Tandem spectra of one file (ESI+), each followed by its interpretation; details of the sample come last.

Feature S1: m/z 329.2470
105.070 678 C8H9+
107.085 490 C8H11+
117.070 450 C9H9+
119.085 480 C9H11+
121.102 287 C9H13+
131.085 815 C10H11+
133.100 760 C10H13+
143.084 449 C11H11+
145.100 999 C11H13+
147.117 609 C11H15+
149.132 277 C11H17+
159.115 581
161.132 551 C12H17+
163.148 334 C12H19+
171.116 423 C13H15+
173.133 559 C13H17+
175.148 441 C13H19+
185.131 289 C14H17+
201.163 408 C15H21+
223.148 270
311.234 295 C22H31O+ (loss of H2O)
329.246 747 precursor
What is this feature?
C22H32O2, [M+H]+: FA 22:6 or an isomer (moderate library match). (fatty acid). Observed at 10.8 min.

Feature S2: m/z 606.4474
104.107 186 C5H14NO+
124.999 64 C2H6O4P+
184.073 999
258.108 51 C8H21NO6P+
325.210 108
337.202 43
349.342 43
369.211 92
423.383 217 C27H51O3+
424.387 87
588.437 60 C32H63NO6P+ (loss of H2O)
606.448 301 precursor
Annotation?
Fragments are those of a lysophosphatidylcholine. Mass fits LPC 24:1, C32H64NO7P, as [M+H]+. Observed at 11.1 min.

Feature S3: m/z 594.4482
98.984 43 H4O4P+
104.107 241 C5H14NO+
125.000 110 C2H6O4P+
184.073 999
185.074 65
295.194 141
313.204 206
314.208 58
331.213 162
411.382 270 C26H51O3+
412.384 80
576.439 61 C31H63NO6P+ (loss of H2O)
592.467 118
594.446 303 precursor
Best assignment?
Level 3: LPC 23:0 | C31H64NO7P | [M+H]+. Observed at 11.3 min.

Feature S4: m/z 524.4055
98.980 147
104.109 93
125.001 110
155.010 189 C3H8O5P+
173.022 148
184.073 583
341.303 999 C21H41O3+
342.305 279
344.225 75
350.375 209 C24H48N+
351.380 112
352.389 79
354.298 174
355.305 81
368.390 86 C24H50NO+
421.278 97
432.220 73
448.354 79 C24H51NO4P+ (loss of C3H8O2)
449.347 69
481.356 72
506.367 83
522.378 126
What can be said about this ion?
The ion is C27H59NO6P+. Class: Glycerophospholipids. Observed at 11.1 min.
Structure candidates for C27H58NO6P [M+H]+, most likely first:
Edelfosine, CCCCCCCCCCCCCCCCCCOCC(COP(=O)([O-])OCC[N+](C)(C)C)OC (35%)
other (65%)

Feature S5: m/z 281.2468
91.055 232 C7H7+
93.069 370 C7H9+
95.085 728 C7H11+
97.101 244 C7H13+
105.070 453 C8H9+
107.086 567 C8H11+
109.101 646 C8H13+
119.086 711 C9H11+
121.101 428 C9H13+
123.117 326 C9H15+
133.101 999 C10H13+
135.115 476 C10H15+
137.095 237 C9H13O+
147.115 833 C11H15+
149.131 320 C11H17+
161.132 564
163.145 394
165.124 249
175.147 551
179.143 239 C12H19O+
189.164 269
245.224 486 C18H29+ (loss of 2 H2O)
What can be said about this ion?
The ion is C18H33O2+. Observed at 10.9 min.

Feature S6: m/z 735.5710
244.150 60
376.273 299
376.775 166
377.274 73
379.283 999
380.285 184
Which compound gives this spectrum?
The ion is C42H80NaO8+. Class: Glycerolipids. Observed at 10.7 min.

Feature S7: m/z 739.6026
184.072 43
379.280 293 C21H40NaO4+
380.284 96
381.296 999
382.300 218
Which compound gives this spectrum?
The ion is C42H84NaO8+. Observed at 11.4 min.

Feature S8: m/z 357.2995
93.070 118 C7H9+
95.085 433 C7H11+
97.100 183 C7H13+
107.086 330 C8H11+
109.102 508 C8H13+
111.079 189 C7H11O+
121.101 760 C9H13+
123.116 208 C9H15+
135.116 981 C10H15+
136.120 211
139.110 171 C9H15O+
149.131 548 C11H17+
151.148 129 C11H19+
153.126 113 C10H17O+
163.147 241 C12H19+
165.162 203
191.179 203 C14H23+
247.241 947 C18H31+
263.238 113
265.252 999 C18H33O+ (loss of C3H8O3)
266.256 181
339.289 545 C21H39O3+ (loss of H2O)
What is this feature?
Level 3: C21H40O4 | [M+H]+ | MG 18:1 or isomer. (monoacylglycerol). Observed at 10.7 min.

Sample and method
Mass spectrometer: maXis
Preparation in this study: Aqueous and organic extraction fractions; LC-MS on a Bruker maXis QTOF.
Run type: pooled QC
Data set: Mouse dataset
